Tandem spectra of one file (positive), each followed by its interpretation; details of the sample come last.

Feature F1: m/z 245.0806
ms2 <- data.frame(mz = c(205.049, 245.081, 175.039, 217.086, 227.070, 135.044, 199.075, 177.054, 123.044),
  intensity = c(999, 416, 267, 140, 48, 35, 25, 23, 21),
  label = c("C11H9O4+ loss of C3H4", "C14H13O4+ precursor", "C10H7O3+ loss of C4H6O", "C13H13O3+ loss of CO", "C14H11O3+ loss of H2O", NA, NA, NA, NA))
Interpretation: Best ion formula, uncertain: C14H13O4+. Retention 521 s.

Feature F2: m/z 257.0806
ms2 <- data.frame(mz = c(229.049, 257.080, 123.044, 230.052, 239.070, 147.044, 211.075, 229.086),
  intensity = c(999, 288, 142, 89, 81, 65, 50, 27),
  label = c("C13H9O4+ loss of C2H4", "C15H13O4+ precursor", "C7H7O2+ loss of C8H6O2", NA, "C15H11O3+ loss of H2O", "C9H7O2+ loss of C6H6O2", "C14H11O2+ loss of CH2O2", NA))
Interpretation: The ion is C15H13O4+. Retention 534 s.

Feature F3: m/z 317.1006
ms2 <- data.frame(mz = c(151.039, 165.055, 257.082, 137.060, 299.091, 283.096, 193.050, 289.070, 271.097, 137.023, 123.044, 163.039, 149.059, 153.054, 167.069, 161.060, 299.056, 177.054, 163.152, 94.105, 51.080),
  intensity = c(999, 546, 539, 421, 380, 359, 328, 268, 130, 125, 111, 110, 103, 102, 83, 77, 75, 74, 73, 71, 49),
  label = c("C8H7O3+ loss of C9H10O3", "C9H9O3+ loss of C8H8O3", "C15H13O4+ loss of C2H4O2", "C8H9O2+ loss of C9H8O4", "C17H15O5+ loss of H2O", NA, "C10H9O4+ loss of C7H8O2", "C15H13O6+ loss of C2H4", "C16H15O4+ loss of CH2O2", "C7H5O3+ loss of C10H12O3", "C7H7O2+ loss of C10H10O4", "C9H7O3+ loss of C8H10O3", "C9H9O2+ loss of C8H8O4", "C8H9O3+ loss of C9H8O3", "C9H11O3+ loss of C8H6O3", "C10H9O2+ loss of C7H8O4", NA, "C10H9O3+ loss of C7H8O3", NA, NA, NA))
Interpretation: C17H17O6+; most likely C17H16O6 as [M+H]+. No structure assigned. Retention 535 s.
Possible structures for C17H16O6 [M+H]+ (probability): COc1ccc(C2(O)COc3cc(OC)ccc3C2=O)c(O)c1, p=0.09; COc1ccc2c(c1)OCC(O)(c1ccc(O)cc1OC)C2=O (in silico), p=0.07; 7-O-Methylpeltogynol, COc1ccc2c(c1)OC1c3cc(O)c(O)cc3COC1C2O, p=0.04; other, p=0.80

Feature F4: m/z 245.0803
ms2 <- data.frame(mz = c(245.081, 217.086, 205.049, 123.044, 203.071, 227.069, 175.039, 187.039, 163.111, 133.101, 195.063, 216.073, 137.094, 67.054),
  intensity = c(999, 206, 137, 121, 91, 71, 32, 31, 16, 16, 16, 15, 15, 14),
  label = c("C14H13O4+ precursor", "C13H13O3+ loss of CO", "C11H9O4+ loss of C3H4", "C7H7O2+ loss of C7H6O2", "C12H11O3+ loss of C2H2O", "C14H11O3+ loss of H2O", "C10H7O3+ loss of C4H6O", "C11H7O3+ loss of C3H6O", NA, NA, "C10H11O4+ loss of C4H2", NA, NA, "C5H7+ loss of C9H6O4"))
Interpretation: The ion is C14H13O4+. Retention 539 s.

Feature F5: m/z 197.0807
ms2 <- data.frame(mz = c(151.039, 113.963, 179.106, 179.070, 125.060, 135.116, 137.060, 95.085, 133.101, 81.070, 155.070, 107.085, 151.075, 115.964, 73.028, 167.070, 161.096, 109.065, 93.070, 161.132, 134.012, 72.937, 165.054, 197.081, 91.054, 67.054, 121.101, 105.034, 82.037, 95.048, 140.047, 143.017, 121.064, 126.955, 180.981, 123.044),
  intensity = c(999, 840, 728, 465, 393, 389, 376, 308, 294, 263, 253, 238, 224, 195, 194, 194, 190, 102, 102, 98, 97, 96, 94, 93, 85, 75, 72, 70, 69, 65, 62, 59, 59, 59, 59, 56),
  label = c("C8H7O3+ loss of C2H6O", NA, NA, "C10H11O3+ loss of H2O", "C7H9O2+ loss of C3H4O2", NA, "C8H9O2+ loss of C2H4O2", "C7H11+ loss of C3H2O4", NA, "C6H9+ loss of C4H4O4", "C8H11O3+ loss of C2H2O", "C8H11+ loss of C2H2O4", "C9H11O2+ loss of CH2O2", NA, "C3H5O2+ loss of C7H8O2", "C9H11O3+ loss of CH2O", NA, "C7H9O+ loss of C3H4O3", "C7H9+ loss of C3H4O4", NA, NA, NA, "C9H9O3+ loss of CH4O", "C10H13O4+ precursor", "C7H7+ loss of C3H6O4", "C5H7+ loss of C5H6O4", NA, "C7H5O+ loss of C3H8O3", NA, "C6H7O+ loss of C4H6O3", NA, NA, "C8H9O+ loss of C2H4O3", NA, NA, "C7H7O2+ loss of C3H6O2"))
Interpretation: The ion is C10H13O4+. Retention 532 s.
Possible structures for C10H12O4 [M+H]+ (probability): Cantharidin, CC12C(=O)OC(=O)C1(C)C1CCC2O1, p=0.25; other, p=0.75

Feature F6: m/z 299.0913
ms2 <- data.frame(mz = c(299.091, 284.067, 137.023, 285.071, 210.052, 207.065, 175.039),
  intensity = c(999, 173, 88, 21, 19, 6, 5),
  label = c("C17H15O5+ precursor", NA, "C7H5O3+ loss of C10H10O2", NA, NA, NA, NA))
Interpretation: C17H15O5+; most likely C17H14O5 as [M+H]+. No structure assigned. Class: Flavonoids. Retention 529 s.

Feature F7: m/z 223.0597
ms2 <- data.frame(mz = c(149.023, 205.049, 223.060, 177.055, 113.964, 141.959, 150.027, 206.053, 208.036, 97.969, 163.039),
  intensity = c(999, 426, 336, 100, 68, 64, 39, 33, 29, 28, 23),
  label = c("C8H5O3+ loss of C3H6O2", "C11H9O4+ loss of H2O", "C11H11O5+ precursor", "C10H9O3+ loss of CH2O2", NA, NA, NA, NA, NA, NA, NA))
Interpretation: C11H11O5+; most likely C11H10O5 as [M+H]+. No structure assigned. Retention 533 s.
Possible structures for C11H10O5 [M+H]+ (probability): ethyl 2-(1,3-benzodioxol-5-yl)-2-oxoacetate, CCOC(=O)C(=O)c1ccc2c(c1)OCO2, p=0.05; 2-(2-oxopropoxycarbonyl)benzoic acid, CC(=O)COC(=O)c1ccccc1C(=O)O, p=0.04; 2-(oxiran-2-ylmethoxycarbonyl)benzoic acid, O=C(O)c1ccccc1C(=O)OCC1CO1, p=0.03; other, p=0.88

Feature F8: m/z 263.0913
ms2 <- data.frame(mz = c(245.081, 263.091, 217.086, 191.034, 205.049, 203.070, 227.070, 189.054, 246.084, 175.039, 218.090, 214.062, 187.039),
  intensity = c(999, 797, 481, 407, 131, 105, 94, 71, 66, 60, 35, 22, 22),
  label = c("C14H13O4+ loss of H2O", "C14H15O5+ precursor", "C13H13O3+ loss of CH2O2", "C10H7O4+ loss of C4H8O", "C11H9O4+ loss of C3H6O", "C12H11O3+ loss of C2H4O2", "C14H11O3+ loss of 2 H2O", "C11H9O3+ loss of C3H6O2", NA, "C10H7O3+ loss of C4H8O2", NA, NA, NA))
Interpretation: C14H15O5+; most likely C14H14O5 as [M+H]+. No structure assigned. Class: Coumarins and derivatives. Retention 523 s.

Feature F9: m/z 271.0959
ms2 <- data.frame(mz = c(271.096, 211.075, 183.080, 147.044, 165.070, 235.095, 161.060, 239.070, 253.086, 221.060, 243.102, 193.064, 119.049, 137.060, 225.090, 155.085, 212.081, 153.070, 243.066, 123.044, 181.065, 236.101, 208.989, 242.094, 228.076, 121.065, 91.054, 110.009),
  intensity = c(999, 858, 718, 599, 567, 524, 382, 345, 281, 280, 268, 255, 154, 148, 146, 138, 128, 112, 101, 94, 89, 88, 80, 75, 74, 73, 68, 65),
  label = c("C16H15O4+ precursor", "C14H11O2+ loss of C2H4O2", "C13H11O+ loss of C3H4O3", "C9H7O2+ loss of C7H8O2", "C13H9+ loss of C3H6O4", NA, "C10H9O2+ loss of C6H6O2", "C15H11O3+ loss of CH4O", "C16H13O3+ loss of H2O", "C15H9O2+ loss of CH6O2", "C15H15O3+ loss of CO", "C14H9O+ loss of C2H6O3", "C8H7O+ loss of C8H8O3", "C8H9O2+ loss of C8H6O2", "C15H13O2+ loss of CH2O2", "C12H11+ loss of C4H4O4", NA, "C12H9+ loss of C4H6O4", "C14H11O4+ loss of C2H4", "C7H7O2+ loss of C9H8O2", "C13H9O+ loss of C3H6O3", NA, NA, NA, NA, "C8H9O+ loss of C8H6O3", "C7H7+ loss of C9H8O4", NA))
Interpretation: The ion is C16H15O4+. Retention 535 s.

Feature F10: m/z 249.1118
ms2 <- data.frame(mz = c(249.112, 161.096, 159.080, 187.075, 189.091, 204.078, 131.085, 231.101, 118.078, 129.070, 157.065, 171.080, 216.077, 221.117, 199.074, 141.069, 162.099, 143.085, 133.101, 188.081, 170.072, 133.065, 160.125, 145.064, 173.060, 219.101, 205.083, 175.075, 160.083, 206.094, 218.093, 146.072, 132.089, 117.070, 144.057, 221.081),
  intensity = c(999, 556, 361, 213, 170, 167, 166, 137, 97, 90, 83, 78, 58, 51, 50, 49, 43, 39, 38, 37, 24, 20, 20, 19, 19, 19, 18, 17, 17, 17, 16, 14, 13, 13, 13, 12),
  label = c("C14H17O4+ precursor", "C11H13O+ loss of C3H4O3", "C11H11O+ loss of C3H6O3", "C12H11O2+ loss of C2H6O2", "C12H13O2+ loss of C2H4O2", NA, "C10H11+ loss of C4H6O4", "C14H15O3+ loss of H2O", NA, "C10H9+ loss of C4H8O4", "C11H9O+ loss of C3H8O3", "C12H11O+ loss of C2H6O3", NA, NA, "C13H11O2+ loss of CH6O2", "C11H9+ loss of C3H8O4", NA, NA, "C10H13+ loss of C4H4O4", NA, NA, NA, NA, "C10H9O+ loss of C4H8O3", NA, "C13H15O3+ loss of CH2O", NA, "C11H11O2+ loss of C3H6O2", NA, NA, NA, NA, NA, NA, NA, NA))
Interpretation: Level 3: related to the [M+H-H2O]+ ion of 1-[3-hydroxy-2-(2-hydroxypropan-2-yl)-2,3-dihydro-1-benzofuran-5-yl]ethanone, CC(=O)c1ccc2c(c1)C(O)C(C(C)(C)O)O2, with +CH2O (+30.0106 Da). (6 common, 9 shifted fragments) That gives C14H17O4+. The link is tentative. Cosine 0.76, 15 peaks. Retention 525 s.

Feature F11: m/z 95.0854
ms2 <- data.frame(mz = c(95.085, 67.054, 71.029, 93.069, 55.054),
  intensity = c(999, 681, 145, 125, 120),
  label = c("C7H11+ precursor", "C5H7+ loss of C2H4", NA, NA, "C4H7+ loss of C3H4"))
Interpretation: The ion is C7H11+. Retention 531 s.

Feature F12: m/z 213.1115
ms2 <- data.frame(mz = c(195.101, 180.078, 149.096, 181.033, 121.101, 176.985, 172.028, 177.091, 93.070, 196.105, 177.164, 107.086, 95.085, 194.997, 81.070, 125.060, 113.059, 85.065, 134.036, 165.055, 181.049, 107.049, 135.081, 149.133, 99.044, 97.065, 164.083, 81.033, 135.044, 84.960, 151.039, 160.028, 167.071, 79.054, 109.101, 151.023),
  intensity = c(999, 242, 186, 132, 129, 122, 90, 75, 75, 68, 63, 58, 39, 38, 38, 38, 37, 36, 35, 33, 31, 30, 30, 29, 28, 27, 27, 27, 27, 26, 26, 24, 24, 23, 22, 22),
  label = c("C11H15O3+ loss of H2O", NA, "C10H13O+ loss of CH2O2 + H2O", NA, "C9H13+ loss of C2H4O4", NA, NA, "C11H13O2+ loss of 2 H2O", "C7H9+ loss of C4H8O4", NA, NA, "C8H11+ loss of C3H6O4", NA, NA, NA, NA, NA, NA, NA, NA, NA, NA, NA, NA, NA, NA, NA, NA, NA, NA, NA, NA, NA, NA, NA, NA))
Interpretation: C11H17O4+; most likely C11H16O4 as [M+H]+. No structure assigned. Retention 538 s.

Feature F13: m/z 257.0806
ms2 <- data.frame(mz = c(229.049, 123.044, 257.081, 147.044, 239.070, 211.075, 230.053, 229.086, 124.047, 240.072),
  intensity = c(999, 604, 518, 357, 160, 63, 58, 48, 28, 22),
  label = c("C13H9O4+ loss of C2H4", "C7H7O2+ loss of C8H6O2", "C15H13O4+ precursor", "C9H7O2+ loss of C6H6O2", "C15H11O3+ loss of H2O", "C14H11O2+ loss of CH2O2", NA, "C14H13O3+ loss of CO", NA, NA))
Interpretation: C15H13O4+; most likely C15H12O4 as [M+H]+. No structure assigned. Retention 524 s.

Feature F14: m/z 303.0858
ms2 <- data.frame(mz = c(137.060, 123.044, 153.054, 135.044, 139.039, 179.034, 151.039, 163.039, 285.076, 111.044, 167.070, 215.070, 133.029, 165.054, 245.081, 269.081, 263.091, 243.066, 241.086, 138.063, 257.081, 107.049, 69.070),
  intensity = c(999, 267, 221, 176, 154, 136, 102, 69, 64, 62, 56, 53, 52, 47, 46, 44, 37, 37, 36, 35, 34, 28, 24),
  label = c("C8H9O2+ loss of C8H6O4", "C7H7O2+ loss of C9H8O4", "C8H9O3+ loss of C8H6O3", "C8H7O2+ loss of C8H8O4", "C7H7O3+ loss of C9H8O3", "C9H7O4+ loss of C7H8O2", "C8H7O3+ loss of C8H8O3", "C9H7O3+ loss of C7H8O3", "C16H13O5+ loss of H2O", "C6H7O2+ loss of C10H8O4", "C9H11O3+ loss of C7H4O3", "C13H11O3+ loss of C3H4O3", "C8H5O2+ loss of C8H10O4", "C9H9O3+ loss of C7H6O3", "C14H13O4+ loss of C2H2O2", NA, NA, NA, NA, NA, NA, NA, NA))
Interpretation: C16H15O6+; most likely C16H14O6 as [M+H]+. No structure assigned. Retention 521 s.

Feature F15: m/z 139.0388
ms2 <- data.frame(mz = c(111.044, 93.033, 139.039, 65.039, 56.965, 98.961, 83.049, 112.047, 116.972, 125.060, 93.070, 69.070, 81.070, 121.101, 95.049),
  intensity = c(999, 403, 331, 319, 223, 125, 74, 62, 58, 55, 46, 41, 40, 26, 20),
  label = c("C6H7O2+ loss of CO", "C6H5O+ loss of CH2O2", "C7H7O3+ precursor", "C5H5+ loss of C2H2O3", NA, NA, "C5H7O+ loss of C2O2", NA, NA, NA, NA, NA, NA, NA, NA))
Interpretation: The ion is C7H7O3+. May be an in-source fragment. Retention 533 s.

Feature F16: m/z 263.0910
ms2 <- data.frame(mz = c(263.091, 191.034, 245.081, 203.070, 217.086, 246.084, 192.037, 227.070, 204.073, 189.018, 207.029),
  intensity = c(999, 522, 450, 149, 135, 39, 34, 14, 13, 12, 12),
  label = c("C14H15O5+ precursor", "C10H7O4+ loss of C4H8O", "C14H13O4+ loss of H2O", "C12H11O3+ loss of C2H4O2", "C13H13O3+ loss of CH2O2", NA, NA, NA, NA, NA, NA))
Interpretation: The ion is C14H15O5+. Retention 538 s.

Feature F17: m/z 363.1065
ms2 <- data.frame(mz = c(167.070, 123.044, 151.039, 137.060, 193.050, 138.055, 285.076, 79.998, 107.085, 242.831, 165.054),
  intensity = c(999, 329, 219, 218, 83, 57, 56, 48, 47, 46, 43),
  label = c("C9H11O3+ loss of C9H8O5", "C7H7O2+", "C8H7O3+", "C8H9O2+", "C10H9O4+ loss of C8H10O4", NA, "C16H13O5+ loss of C2H6O3", NA, "C8H11+", NA, "C9H9O3+ loss of C9H10O5"))
Interpretation: C18H19O8+; most likely C18H18O8 as [M+H]+. No structure assigned. Retention 529 s.

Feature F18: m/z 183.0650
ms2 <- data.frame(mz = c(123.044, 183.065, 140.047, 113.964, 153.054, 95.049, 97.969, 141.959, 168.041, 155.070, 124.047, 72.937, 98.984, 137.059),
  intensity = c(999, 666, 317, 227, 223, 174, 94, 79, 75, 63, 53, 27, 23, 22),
  label = c("C7H7O2+ loss of C2H4O2", "C9H11O4+ precursor", NA, NA, "C8H9O3+ loss of CH2O", "C6H7O+ loss of C3H4O3", NA, NA, NA, "C8H11O3+ loss of CO", NA, NA, NA, NA))
Interpretation: C9H11O4+; most likely C9H10O4 as [M+H]+. No structure assigned. Retention 524 s.
Possible structures for C9H10O4 [M+H]+ (probability): Syringaldehyde, COc1cc(C=O)cc(OC)c1O, p=0.17; 5-hydroxy-2,4-dimethoxybenzaldehyde, COc1cc(OC)c(C=O)cc1O, p=0.03; 4-hydroxy-2,5-dimethoxybenzaldehyde, COc1cc(C=O)c(OC)cc1O, p=0.03; other, p=0.77

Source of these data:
Organisms in the study include: Bacteria, Fungi
Acquired on: Q Exactive Plus
Preparation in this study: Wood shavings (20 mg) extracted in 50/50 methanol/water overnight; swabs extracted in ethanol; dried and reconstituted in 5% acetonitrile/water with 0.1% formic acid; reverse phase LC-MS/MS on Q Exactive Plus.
Extract: 50% methanol soak
Material: wood shavings extract
Method: reverse phase LC-MS/MS, Q Exactive Plus
Dataset: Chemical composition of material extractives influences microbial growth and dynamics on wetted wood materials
Tags: metabolomics, built environment, wood
